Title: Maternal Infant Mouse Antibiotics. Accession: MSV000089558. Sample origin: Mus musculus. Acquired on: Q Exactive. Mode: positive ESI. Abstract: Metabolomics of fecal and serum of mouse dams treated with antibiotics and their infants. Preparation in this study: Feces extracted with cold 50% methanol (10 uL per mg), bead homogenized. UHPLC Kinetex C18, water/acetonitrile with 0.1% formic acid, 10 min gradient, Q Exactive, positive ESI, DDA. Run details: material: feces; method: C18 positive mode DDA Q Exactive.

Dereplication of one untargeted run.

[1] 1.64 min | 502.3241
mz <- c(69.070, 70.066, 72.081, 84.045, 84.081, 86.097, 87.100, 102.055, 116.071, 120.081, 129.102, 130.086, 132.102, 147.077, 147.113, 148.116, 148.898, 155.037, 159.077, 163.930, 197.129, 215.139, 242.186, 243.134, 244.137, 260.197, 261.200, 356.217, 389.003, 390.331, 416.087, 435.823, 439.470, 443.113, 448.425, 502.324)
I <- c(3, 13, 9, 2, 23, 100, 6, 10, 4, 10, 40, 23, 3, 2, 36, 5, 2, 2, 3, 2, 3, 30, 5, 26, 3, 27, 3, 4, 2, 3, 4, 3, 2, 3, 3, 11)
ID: Likely formula C23H43N5O7 ([M+H]+, ion C23H44N5O7+).
Peak assignments: 502.324 = C23H44N5O7+ precursor; 260.197 = C12H26N3O3+; 243.134 = C11H19N2O4+; 242.186 = C12H24N3O2+; 215.139 = C10H19N2O3+; 147.113 = C6H15N2O2+; 130.086 = C6H12NO2+; 129.102 = C6H13N2O+; 120.081 = C8H10N+; 102.055 = C4H8NO2+; 86.097 = C5H12N+; 84.081 = C5H10N+; 72.081 = C4H10N+; 70.066 = C4H8N+

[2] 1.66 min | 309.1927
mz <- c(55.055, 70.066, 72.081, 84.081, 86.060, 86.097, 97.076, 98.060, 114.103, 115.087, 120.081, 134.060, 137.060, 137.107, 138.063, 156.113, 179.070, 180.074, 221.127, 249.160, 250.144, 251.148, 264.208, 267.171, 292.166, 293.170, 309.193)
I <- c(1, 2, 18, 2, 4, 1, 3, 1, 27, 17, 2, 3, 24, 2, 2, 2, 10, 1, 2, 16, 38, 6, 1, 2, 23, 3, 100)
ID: Likely formula C15H24N4O3 ([M+H]+, ion C15H25N4O3+).
Chance of each structure for C15H24N4O3 [M+H]+: COc1cc(CCC(=O)NCCCCNC(=N)N)ccc1O (in silico) (13%); COc1ccc(CCC(=O)NCCCCNC(=N)N)cc1O (in silico) (7%); not listed (80%)
Peak assignments: 309.193 = C15H25N4O3+ precursor; 292.166 = C15H22N3O3+; 267.171 = C14H23N2O3+; 250.144 = C14H20NO3+; 249.160 = C14H21N2O2+; 179.070 = C10H11O3+; 137.107 = C8H13N2+; 137.060 = C8H9O2+; 134.060 = C8H8NO+; 120.081 = C8H10N+; 115.087 = C5H11N2O+; 114.103 = C5H12N3+; 97.076 = C5H9N2+; 86.060 = C4H8NO+; 84.081 = C5H10N+; 72.081 = C4H10N+; 70.066 = C4H8N+

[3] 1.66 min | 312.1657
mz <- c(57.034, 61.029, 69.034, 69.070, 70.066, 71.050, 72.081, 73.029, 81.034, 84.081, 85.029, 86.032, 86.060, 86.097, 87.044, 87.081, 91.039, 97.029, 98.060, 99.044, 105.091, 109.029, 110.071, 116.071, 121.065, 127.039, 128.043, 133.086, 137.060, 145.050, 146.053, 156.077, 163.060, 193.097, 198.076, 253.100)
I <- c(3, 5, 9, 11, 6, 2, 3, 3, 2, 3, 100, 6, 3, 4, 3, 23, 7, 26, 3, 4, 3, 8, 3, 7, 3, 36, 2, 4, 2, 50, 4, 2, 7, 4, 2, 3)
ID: Likely formula C12H22O8 ([M+NH4]+, ion C12H26NO8+).
Peak assignments: 163.060 = C6H11O5+; 145.050 = C6H9O4+; 133.086 = C6H13O3+; 127.039 = C6H7O3+; 109.029 = C6H5O2+; 99.044 = C5H7O2+; 97.029 = C5H5O2+; 91.039 = C3H7O3+; 87.081 = C5H11O+; 85.029 = C4H5O2+; 69.070 = C5H9+; 69.034 = C4H5O+; 61.029 = C2H5O2+

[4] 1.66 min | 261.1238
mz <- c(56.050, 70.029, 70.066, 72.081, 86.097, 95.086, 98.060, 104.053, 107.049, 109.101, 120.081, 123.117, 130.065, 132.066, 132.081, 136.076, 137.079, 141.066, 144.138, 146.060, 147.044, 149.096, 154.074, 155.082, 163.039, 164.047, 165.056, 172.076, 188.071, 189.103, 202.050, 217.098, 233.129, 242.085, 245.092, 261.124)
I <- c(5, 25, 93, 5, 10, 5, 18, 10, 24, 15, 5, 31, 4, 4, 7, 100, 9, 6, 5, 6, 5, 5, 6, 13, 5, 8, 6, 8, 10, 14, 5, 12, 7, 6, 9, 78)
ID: cyclo(tyrosyl-prolyl), O=C1NC(Cc2ccc(O)cc2)C(=O)N2CCCC12 or a close isomer (C14H16N2O3, [M+H]+). Likely class: Carboxylic acids and derivatives.
Chance of each structure for C14H16N2O3 [M+H]+: cyclo(tyrosyl-prolyl), O=C1NC(Cc2ccc(O)cc2)C(=O)N2CCCC12 (100%); not listed (0%)
Peak assignments: 261.124 = C14H17N2O3+ precursor; 245.092 = C13H13N2O3+; 233.129 = C13H17N2O2+; 217.098 = C12H13N2O2+; 202.050 = C11H8NO3+; 189.103 = C11H13N2O+; 188.071 = C11H10NO2+; 172.076 = C11H10NO+; 165.056 = C9H9O3+; 163.039 = C9H7O3+; 155.082 = C7H11N2O2+; 149.096 = C10H13O+; 147.044 = C9H7O2+; 146.060 = C9H8NO+; 141.066 = C6H9N2O2+; 136.076 = C8H10NO+; 132.081 = C9H10N+; 132.066 = C5H10NO3+; 130.065 = C9H8N+; 120.081 = C8H10N+; 109.101 = C8H13+; 107.049 = C7H7O+; 98.060 = C5H8NO+; 95.086 = C7H11+; 86.097 = C5H12N+; 72.081 = C4H10N+; 70.066 = C4H8N+; 70.029 = C3H4NO+; 56.050 = C3H6N+

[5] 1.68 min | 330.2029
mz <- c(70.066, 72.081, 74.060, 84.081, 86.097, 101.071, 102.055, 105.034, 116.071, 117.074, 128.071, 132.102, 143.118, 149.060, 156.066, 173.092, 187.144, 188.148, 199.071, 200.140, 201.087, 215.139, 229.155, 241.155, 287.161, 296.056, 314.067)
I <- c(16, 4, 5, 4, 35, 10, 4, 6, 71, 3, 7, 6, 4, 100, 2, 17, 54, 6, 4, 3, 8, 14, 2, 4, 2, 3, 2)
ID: Likely formula C15H27N3O5 ([M+H]+, ion C15H28N3O5+). Likely class: Carboxylic acids and derivatives.
Chance of each structure for C15H27N3O5 [M+H]+: Thr-Ile-Pro, CCC(C)C(NC(=O)C(N)C(C)O)C(=O)N1CCCC1C(=O)O (8%); Thr-Leu-Pro, CC(C)CC(NC(=O)C(N)C(C)O)C(=O)N1CCCC1C(=O)O (4%); not listed (88%)
Peak assignments: 215.139 = C10H19N2O3+; 201.087 = C8H13N2O4+; 187.144 = C9H19N2O2+; 173.092 = C7H13N2O3+; 149.060 = C9H9O2+; 143.118 = C7H15N2O+; 132.102 = C6H14NO2+; 128.071 = C6H10NO2+; 116.071 = C5H10NO2+; 105.034 = C7H5O+; 101.071 = C4H9N2O+; 86.097 = C5H12N+; 74.060 = C3H8NO+; 70.066 = C4H8N+

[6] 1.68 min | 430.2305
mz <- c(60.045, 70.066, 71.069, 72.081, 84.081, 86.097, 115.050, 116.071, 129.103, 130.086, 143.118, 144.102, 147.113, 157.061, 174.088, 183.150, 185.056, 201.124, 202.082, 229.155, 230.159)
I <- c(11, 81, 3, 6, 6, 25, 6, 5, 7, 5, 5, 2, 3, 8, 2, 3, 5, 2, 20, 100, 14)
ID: Likely formula C18H31N5O7 ([M+H]+, ion C18H32N5O7+).
Peak assignments: 229.155 = C11H21N2O3+; 202.082 = C7H12N3O4+; 185.056 = C7H9N2O4+; 157.061 = C6H9N2O3+; 143.118 = C7H15N2O+; 130.086 = C6H12NO2+; 129.103 = C6H13N2O+; 116.071 = C5H10NO2+; 115.050 = C4H7N2O2+; 86.097 = C5H12N+; 84.081 = C5H10N+; 72.081 = C4H10N+; 70.066 = C4H8N+; 60.045 = C2H6NO+

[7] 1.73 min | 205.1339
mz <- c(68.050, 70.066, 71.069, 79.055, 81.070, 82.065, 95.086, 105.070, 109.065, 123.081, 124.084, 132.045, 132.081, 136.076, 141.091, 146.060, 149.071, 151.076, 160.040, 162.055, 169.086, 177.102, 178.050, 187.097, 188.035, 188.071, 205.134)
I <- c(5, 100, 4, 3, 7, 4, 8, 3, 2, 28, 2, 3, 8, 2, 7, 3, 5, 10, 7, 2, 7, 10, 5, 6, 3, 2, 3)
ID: Likely formula C12H16N2O ([M+H]+, ion C12H17N2O+).
Peak assignments: 205.134 = C12H17N2O+ precursor; 177.102 = C10H13N2O+; 149.071 = C8H9N2O+; 132.081 = C9H10N+; 123.081 = C8H11O+; 95.086 = C7H11+; 81.070 = C6H9+; 70.066 = C4H8N+; 68.050 = C4H6N+

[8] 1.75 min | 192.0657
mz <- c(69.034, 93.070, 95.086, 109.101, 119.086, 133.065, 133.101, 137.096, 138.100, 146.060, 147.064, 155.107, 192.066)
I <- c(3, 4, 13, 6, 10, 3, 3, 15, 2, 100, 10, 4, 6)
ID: Likely formula C10H9NO3 ([M+H]+, ion C10H10NO3+).
Chance of each structure for C10H9NO3 [M+H]+: 5-hydroxyindole-3-acetic acid, O=C(O)Cc1c[nH]c2ccc(O)cc12 (7%); (2-oxo-2,3-dihydro-1H-indol-3-yl)acetic acid, O=C(O)CC1C(O)=Nc2ccccc21 (3%); not listed (90%)
Peak assignments: 192.066 = C10H10NO3+ precursor; 146.060 = C9H8NO+

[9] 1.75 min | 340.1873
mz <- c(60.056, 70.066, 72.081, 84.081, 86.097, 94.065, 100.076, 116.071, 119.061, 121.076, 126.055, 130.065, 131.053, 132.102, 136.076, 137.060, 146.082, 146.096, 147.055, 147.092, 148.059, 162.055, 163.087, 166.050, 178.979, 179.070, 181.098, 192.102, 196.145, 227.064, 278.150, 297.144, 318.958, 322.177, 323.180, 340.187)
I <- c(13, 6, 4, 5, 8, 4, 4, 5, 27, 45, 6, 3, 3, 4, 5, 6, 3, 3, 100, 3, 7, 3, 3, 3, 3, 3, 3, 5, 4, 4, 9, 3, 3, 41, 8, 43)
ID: Likely formula C16H25N3O5 ([M+H]+, ion C16H26N3O5+).
Peak assignments: 340.187 = C16H26N3O5+ precursor; 322.177 = C16H24N3O4+; 278.150 = C14H20N3O3+; 196.145 = C10H18N3O+; 192.102 = C11H14NO2+; 147.055 = C8H7N2O+; 137.060 = C8H9O2+; 136.076 = C8H10NO+; 126.055 = C6H8NO2+; 121.076 = C7H9N2+; 119.061 = C7H7N2+; 116.071 = C5H10NO2+; 100.076 = C5H10NO+; 86.097 = C5H12N+; 84.081 = C5H10N+; 70.066 = C4H8N+

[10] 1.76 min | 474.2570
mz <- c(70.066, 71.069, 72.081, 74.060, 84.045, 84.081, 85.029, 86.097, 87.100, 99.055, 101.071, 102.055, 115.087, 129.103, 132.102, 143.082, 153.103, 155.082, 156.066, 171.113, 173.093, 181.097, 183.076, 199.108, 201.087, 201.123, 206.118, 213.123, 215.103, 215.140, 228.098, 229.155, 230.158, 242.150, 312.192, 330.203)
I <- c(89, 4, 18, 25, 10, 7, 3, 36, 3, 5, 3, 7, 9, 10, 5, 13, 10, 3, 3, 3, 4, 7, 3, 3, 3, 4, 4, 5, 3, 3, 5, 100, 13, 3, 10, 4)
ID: Likely formula C20H35N5O8 ([M+H]+, ion C20H36N5O8+).
Peak assignments: 330.203 = C15H28N3O5+; 312.192 = C15H26N3O4+; 229.155 = C11H21N2O3+; 228.098 = C9H14N3O4+; 213.123 = C10H17N2O3+; 201.123 = C9H17N2O3+; 181.097 = C9H13N2O2+; 173.093 = C7H13N2O3+; 153.103 = C8H13N2O+; 143.082 = C6H11N2O2+; 132.102 = C6H14NO2+; 129.103 = C6H13N2O+; 115.087 = C5H11N2O+; 102.055 = C4H8NO2+; 99.055 = C4H7N2O+; 86.097 = C5H12N+; 84.081 = C5H10N+; 84.045 = C4H6NO+; 74.060 = C3H8NO+; 72.081 = C4H10N+; 70.066 = C4H8N+

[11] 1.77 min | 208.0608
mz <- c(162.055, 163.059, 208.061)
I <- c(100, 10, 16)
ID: Likely formula C10H9NO4 ([M+H]+, ion C10H10NO4+).
Peak assignments: 208.061 = C10H10NO4+ precursor; 162.055 = C9H8NO2+

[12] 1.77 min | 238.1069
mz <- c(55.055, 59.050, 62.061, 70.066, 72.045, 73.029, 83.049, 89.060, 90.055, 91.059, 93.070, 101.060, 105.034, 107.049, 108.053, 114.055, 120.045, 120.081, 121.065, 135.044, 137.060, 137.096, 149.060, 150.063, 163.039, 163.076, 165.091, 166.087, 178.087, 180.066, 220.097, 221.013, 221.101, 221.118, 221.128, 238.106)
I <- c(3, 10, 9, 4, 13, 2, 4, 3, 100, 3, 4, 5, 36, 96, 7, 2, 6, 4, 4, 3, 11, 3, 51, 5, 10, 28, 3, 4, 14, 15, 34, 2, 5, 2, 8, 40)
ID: Likely formula C12H15NO4 ([M+H]+, ion C12H16NO4+).
Chance of each structure for C12H15NO4 [M+H]+: 3-[3-(4-hydroxyphenyl)propanoylamino]propanoic acid, O=C(O)CCNC(=O)CCc1ccc(O)cc1 (12%); 2-[3-(4-hydroxyphenyl)propanoylamino]propanoic acid, CC(NC(=O)CCc1ccc(O)cc1)C(=O)O (7%); not listed (81%)
Peak assignments: 238.106 = C12H16NO4+ precursor; 220.097 = C12H14NO3+; 180.066 = C9H10NO3+; 178.087 = C10H12NO2+; 163.076 = C10H11O2+; 163.039 = C9H7O3+; 149.060 = C9H9O2+; 137.060 = C8H9O2+; 121.065 = C8H9O+; 120.081 = C8H10N+; 120.045 = C7H6NO+; 107.049 = C7H7O+; 105.034 = C7H5O+; 101.060 = C5H9O2+; 90.055 = C3H8NO2+; 72.045 = C3H6NO+; 70.066 = C4H8N+; 62.061 = C2H8NO+; 59.050 = C3H7O+

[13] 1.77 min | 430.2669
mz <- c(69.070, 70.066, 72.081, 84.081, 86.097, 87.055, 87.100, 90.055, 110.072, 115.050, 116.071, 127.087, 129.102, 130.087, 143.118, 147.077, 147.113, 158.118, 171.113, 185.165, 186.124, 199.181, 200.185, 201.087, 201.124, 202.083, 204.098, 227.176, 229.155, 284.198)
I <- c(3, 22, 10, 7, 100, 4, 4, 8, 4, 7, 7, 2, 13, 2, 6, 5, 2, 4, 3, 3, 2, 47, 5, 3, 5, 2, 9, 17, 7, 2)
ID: Likely formula C19H35N5O6 ([M+H]+, ion C19H36N5O6+).
Peak assignments: 229.155 = C11H21N2O3+; 227.176 = C12H23N2O2+; 204.098 = C7H14N3O4+; 201.124 = C9H17N2O3+; 199.181 = C11H23N2O+; 147.077 = C5H11N2O3+; 143.118 = C7H15N2O+; 129.102 = C6H13N2O+; 116.071 = C5H10NO2+; 115.050 = C4H7N2O2+; 90.055 = C3H8NO2+; 86.097 = C5H12N+; 84.081 = C5H10N+; 72.081 = C4H10N+; 70.066 = C4H8N+

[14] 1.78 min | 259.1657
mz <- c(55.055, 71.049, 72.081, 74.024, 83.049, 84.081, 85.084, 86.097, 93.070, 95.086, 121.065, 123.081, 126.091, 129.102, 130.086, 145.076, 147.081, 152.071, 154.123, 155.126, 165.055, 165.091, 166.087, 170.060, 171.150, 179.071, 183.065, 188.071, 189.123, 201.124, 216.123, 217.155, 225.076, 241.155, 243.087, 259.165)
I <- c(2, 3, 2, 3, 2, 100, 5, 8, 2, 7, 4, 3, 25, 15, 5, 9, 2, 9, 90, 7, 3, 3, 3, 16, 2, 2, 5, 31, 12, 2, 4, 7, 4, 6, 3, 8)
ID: Likely formula C12H22N2O4 ([M+H]+, ion C12H23N2O4+).
Chance of each structure for C12H22N2O4 [M+H]+: CCCC(=O)NCCCCC(NC(C)=O)C(=O)O (in silico) (7%); CCCC(=O)NC(CCCCNC(C)=O)C(=O)O (in silico) (5%); not listed (88%)
Peak assignments: 259.165 = C12H23N2O4+ precursor; 241.155 = C12H21N2O3+; 217.155 = C10H21N2O3+; 189.123 = C8H17N2O3+; 154.123 = C9H16NO+; 145.076 = C9H9N2+; 130.086 = C6H12NO2+; 129.102 = C6H13N2O+; 126.091 = C7H12NO+; 95.086 = C7H11+; 86.097 = C5H12N+; 84.081 = C5H10N+

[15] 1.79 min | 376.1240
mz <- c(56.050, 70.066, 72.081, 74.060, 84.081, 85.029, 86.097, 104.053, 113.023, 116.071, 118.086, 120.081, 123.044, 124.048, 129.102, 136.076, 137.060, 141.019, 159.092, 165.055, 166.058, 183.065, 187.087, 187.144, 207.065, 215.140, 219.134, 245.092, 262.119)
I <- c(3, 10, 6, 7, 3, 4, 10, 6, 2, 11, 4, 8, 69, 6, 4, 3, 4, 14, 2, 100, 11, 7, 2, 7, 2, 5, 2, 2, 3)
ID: Likely formula C15H18O10 ([M+NH4]+, ion C15H22NO10+). Likely class: Organooxygen compounds.
Chance of each structure for C15H18O10 [M+NH4]+: O=C(CCc1cc(O)cc(O)c1)OC1OC(C(=O)O)C(O)C(O)C1O (in silico) (10%); not listed (90%)
Peak assignments: 183.065 = C9H11O4+; 165.055 = C9H9O3+; 141.019 = C6H5O4+; 137.060 = C8H9O2+; 123.044 = C7H7O2+

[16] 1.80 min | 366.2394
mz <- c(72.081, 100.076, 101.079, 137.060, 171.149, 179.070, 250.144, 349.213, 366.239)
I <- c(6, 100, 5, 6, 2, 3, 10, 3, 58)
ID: Likely formula C19H31N3O4 ([M+H]+, ion C19H32N3O4+).
Chance of each structure for C19H31N3O4 [M+H]+: COc1cc(CCC(=O)NCCCCNCCCNC(C)=O)ccc1O (in silico) (19%); not listed (81%)
Peak assignments: 366.239 = C19H32N3O4+ precursor; 250.144 = C14H20NO3+; 137.060 = C8H9O2+; 100.076 = C5H10NO+; 72.081 = C4H10N+

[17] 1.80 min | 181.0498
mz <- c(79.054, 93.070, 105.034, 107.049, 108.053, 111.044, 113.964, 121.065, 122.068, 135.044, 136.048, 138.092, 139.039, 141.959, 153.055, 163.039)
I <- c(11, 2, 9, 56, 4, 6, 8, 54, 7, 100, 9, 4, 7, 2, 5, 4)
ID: The ion is C9H9O4+.
Peak assignments: 153.055 = C8H9O3+; 139.039 = C7H7O3+; 135.044 = C8H7O2+; 111.044 = C6H7O2+; 107.049 = C7H7O+; 105.034 = C7H5O+; 79.054 = C6H7+

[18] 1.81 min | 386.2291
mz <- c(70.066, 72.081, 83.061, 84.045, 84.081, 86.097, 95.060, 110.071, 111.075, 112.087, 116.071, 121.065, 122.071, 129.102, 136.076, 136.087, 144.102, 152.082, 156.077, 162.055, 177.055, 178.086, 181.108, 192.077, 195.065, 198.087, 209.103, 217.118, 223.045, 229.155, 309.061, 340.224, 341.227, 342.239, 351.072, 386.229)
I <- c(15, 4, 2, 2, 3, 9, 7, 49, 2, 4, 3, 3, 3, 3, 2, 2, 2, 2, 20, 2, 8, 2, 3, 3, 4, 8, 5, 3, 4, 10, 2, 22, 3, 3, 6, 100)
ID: Best ion formula, uncertain: C18H32N3O6+.
Peak assignments: 386.229 = C18H32N3O6+ precursor; 342.239 = C17H32N3O4+; 340.224 = C17H30N3O4+; 229.155 = C11H21N2O3+; 217.118 = C9H17N2O4+; 198.087 = C8H12N3O3+; 195.065 = C10H11O4+; 192.077 = C9H10N3O2+; 181.108 = C7H17O5+; 177.055 = C10H9O3+; 156.077 = C6H10N3O2+; 152.082 = C7H10N3O+; 136.076 = C8H10NO+; 129.102 = C6H13N2O+; 122.071 = C6H8N3+; 121.065 = C8H9O+; 116.071 = C5H10NO2+; 112.087 = C5H10N3+; 110.071 = C5H8N3+; 95.060 = C5H7N2+; 86.097 = C5H12N+; 84.081 = C5H10N+; 83.061 = C4H7N2+; 72.081 = C4H10N+; 70.066 = C4H8N+
